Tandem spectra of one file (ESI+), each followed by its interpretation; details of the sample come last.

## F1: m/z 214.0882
106.063:3 108.080:10[C7H10N+] 120.080:7[C8H10N+ (loss of C2H6O2S)] 121.086:8 122.095:6[C8H12N+ (loss of C2H4O2S)] 136.074:100[C8H10NO+ (loss of C2H6OS)] 137.077:14 150.090:21[C9H12NO+ (loss of CH4OS)] 151.098:14
Identity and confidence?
Ion C10H16NO2S+, likely [M+H]+ of C10H15NO2S; structure open. Class: Pyridines and derivatives. Confidence 0.97. Eluted at 0.7 min.
Candidates for C10H15NO2S [M+H]+, with the chance of each: 0.36 4-methoxy-3,5-dimethyl-2-(methylsulfinylmethyl)pyridine, COc1c(C)cnc(CS(C)=O)c1C; 0.64 something else

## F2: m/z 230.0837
108.072:6 121.085:6[C5H13O3+] 122.097:6 136.053:7 136.075:100[C8H10NO+ (loss of C2H6O2S)] 137.080:12 150.089:13[C9H12NO+ (loss of CH4O2S)] 151.096:22 185.099:5
What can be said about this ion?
Ion C10H16NO3S+, likely [M+H]+ of C10H15NO3S; structure open. Confidence 0.98. Eluted at 1.5 min.

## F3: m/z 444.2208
116.104:7 159.079:8[C11H11O+] 174.096:4 176.104:6 177.043:4 191.104:31[C12H15O2+] 192.109:6 218.156:11 226.141:5[C12H20NO3+] 268.190:100[C15H26NO3+] 269.193:21 285.101:4 341.235:5 444.224:16[precursor]
What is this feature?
Ion C21H34NO9+, likely [M+H]+ of C21H33NO9; structure open. Confidence 0.97. Eluted at 3.0 min.
Candidates for C21H33NO9 [M+H]+, with the chance of each: 0.22 COCCc1ccc(OCC(CNC(C)C)OC2OC(C(=O)O)C(O)C(O)C2O)cc1 (in silico); 0.78 something else

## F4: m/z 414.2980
133.101:49[C10H13+] 135.115:50[C10H15+] 147.115:67[C11H15+] 149.132:61[C11H17+] 159.115:69[C12H15+] 175.148:64[C13H19+] 177.126:70[C12H17O+] 185.131:52[C14H17+] 201.164:51[C15H21+] 213.161:82[C16H21+] 215.178:72[C16H23+] 321.259:77 339.266:100[C24H35O+ (loss of C2H5NO2)] 414.298:53[precursor]
What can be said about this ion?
[M+H-2H2O]+ of C26H43NO5: Glycoursodeoxycholic acid, CC(CCC(=O)NCC(=O)O)C1CCC2C3C(O)CC4CC(O)CCC4(C)C3CCC12C, or an isomer much like it. Class: Steroids and steroid derivatives. Confidence 0.96. Eluted at 4.3 min.
Candidates for C26H43NO5 [M+H-2H2O]+, with the chance of each: 0.39 Glycoursodeoxycholic acid, CC(CCC(=O)NCC(=O)O)C1CCC2C3C(O)CC4CC(O)CCC4(C)C3CCC12C; 0.03 glycodeoxycholic acid, CC(CCC(=O)NCC(=O)O)C1CCC2C3CCC4CC(O)CCC4(C)C3CC(O)C12C; 0.03 Glycohyodeoxycholic acid, CC(CCC(=O)NCC(=O)O)C1CCC2C3CC(O)C4CC(O)CCC4(C)C3CCC12C; 0.55 something else

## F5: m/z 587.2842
297.120:16[C17H17N2O3+] 344.173:32[C22H22N3O+] 390.181:26 403.184:18[C21H27N2O6+] 404.195:40 405.195:20[C28H25N2O+] 414.298:20 419.217:27 462.201:100 463.205:82[C28H31O6+] 464.214:46[C26H30N3O5+] 465.221:24[C28H33O6+] 585.269:15 587.286:16[precursor]
Best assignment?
Ion C33H39N4O6+, likely [M+H]+ of C33H38N4O6; structure open. Class: Tetrapyrroles and derivatives. Confidence 0.94. Eluted at 4.8 min.
Candidates for C33H38N4O6 [M+H]+, with the chance of each: 0.30 C=CC1=C(C)C(Cc2[nH]c(C=c3[nH]c(=CC4=NC(=O)C(C)C4=CC)c(C)c3CCC(=O)O)c(CCC(=O)O)c2C)NC1=O; 0.70 something else

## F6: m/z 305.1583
87.004:3 111.007:39[C5H3O3+] 129.017:100[C5H5O4+] 130.021:5 131.018:2 139.001:99 140.007:6 157.011:19[C6H5O5+] 185.078:8[C9H13O4+] 186.080:2 186.993:2
What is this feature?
Ion C14H25O7+, likely [M+H]+ of C14H24O7; structure open. Confidence 1.00. Eluted at 5.0 min.
Candidates for C14H24O7 [M+H]+, with the chance of each: 0.06 CCCCOC(=O)CC(O)(CC(=O)OCC)C(=O)OCC; 0.05 5-butoxy-3-butoxycarbonyl-3-hydroxy-5-oxopentanoic acid, CCCCOC(=O)CC(O)(CC(=O)O)C(=O)OCCCC; 0.05 1,3-Dibutyl citrate, CCCCOC(=O)CC(O)(CC(=O)OCCCC)C(=O)O; 0.84 something else

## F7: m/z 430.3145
85.027:55[C4H5O2+] 95.084:6[C7H11+] 123.113:7 135.115:9[C10H15+] 139.112:10 144.099:22 205.192:24[C15H25+] 223.203:18[C15H27O+] 251.199:9[C16H27O2+] 269.208:11[C16H29O3+] 287.221:49[C16H31O4+] 325.236:18[C19H33O4+] 353.233:9 430.316:100[precursor]
What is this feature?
The ion is C23H44NO6+. Confidence 1.00. Eluted at 5.2 min.

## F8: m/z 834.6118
207.112:3 245.161:5 337.254:6[C17H37O6+] 355.262:100[C24H35O2+] 356.267:27 357.276:4 373.272:86[C24H37O3+] 374.276:27 391.275:6 426.319:21[C24H44NO5+] 427.329:4 633.243:3 750.018:3 817.585:3
Annotation?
The ion is C48H84NO10+. Confidence 0.97. Eluted at 5.2 min.

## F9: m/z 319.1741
101.022:15[C4H5O3+] 105.067:3 111.005:20 119.031:3 129.017:100[C5H5O4+] 130.018:5 138.969:2 139.001:29 143.032:33[C6H7O4+] 144.037:3 157.015:5 158.017:2 171.028:3 185.080:7[C9H13O4+]
Annotation?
Ion C15H27O7+, likely [M+H]+ of C15H26O7; structure open. Class: Carboxylic acids and derivatives. Confidence 0.97. Eluted at 5.7 min.
Candidates for C15H26O7 [M+H]+, with the chance of each: 0.12 CCCCOC(=O)CC(O)(CC(=O)OCCCC)C(=O)OC (in silico); 0.07 CCCCOC(=O)CC(O)(CC(=O)OC)C(=O)OCCCC (in silico); 0.03 CCCCOC(CC(=O)OC)(CC(=O)OCCC)C(=O)OC; 0.78 something else

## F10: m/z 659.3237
184.071:23 241.135:7 269.128:9 299.140:13 311.134:5[C12H23O9+] 313.152:5 315.127:5[C11H23O10+] 327.172:6 330.148:5 341.053:5 341.156:100 342.163:15 457.165:5[C19H30NaO11+] 620.255:8
Best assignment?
Ion C30H52NaO14+, likely [2M+Na]+ of C15H26O7; structure open. This ion alone may not settle the call. Confidence 0.92. Eluted at 5.8 min.

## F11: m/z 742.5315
97.102:3 135.118:3 184.031:2 184.072:100[C5H15NO4P+] 185.072:3 263.235:2 601.518:18[C39H69O4+] 602.461:2 602.521:10[C35H73NO4P+]
What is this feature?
The ion is C41H77NO8P+. Confidence 0.99. Eluted at 7.4 min.

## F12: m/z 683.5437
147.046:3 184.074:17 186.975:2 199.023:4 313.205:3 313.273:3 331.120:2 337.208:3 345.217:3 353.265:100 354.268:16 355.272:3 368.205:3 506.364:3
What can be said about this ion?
The ion is C38H76NaO8+. Confidence 0.95. Eluted at 7.7 min.

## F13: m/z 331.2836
91.054:15[C7H7+] 93.068:17[C7H9+] 95.084:100[C7H11+] 105.066:17 107.082:12 109.099:67[C8H13+] 117.068:18[C9H9+] 121.102:14 131.084:15[C10H11+] 173.129:13 187.151:13 239.230:12 257.247:12[C16H33O2+ (loss of C3H6O2)] 313.271:47[C19H37O3+ (loss of H2O)]
Identity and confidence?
The ion is C19H39O4+. Confidence 0.97. Eluted at 7.8 min.

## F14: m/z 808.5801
86.094:5 146.980:100[C2H5NaO4P+] 184.072:79 465.236:4 603.537:29 604.541:11 605.545:4 625.520:56 626.525:24 627.528:8 749.512:40 750.516:20 751.521:6 808.577:42[precursor]
Identity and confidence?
[M+Na]+ of C44H84NO8P. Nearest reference: PC 36:2; the fit is partial. Compound class: phosphatidylcholine. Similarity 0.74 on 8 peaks. Eluted at 7.9 min.

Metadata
Species: Homo sapiens
MS platform: maXis
This injection: material: plasma
Project: S aureus infection biomarkers
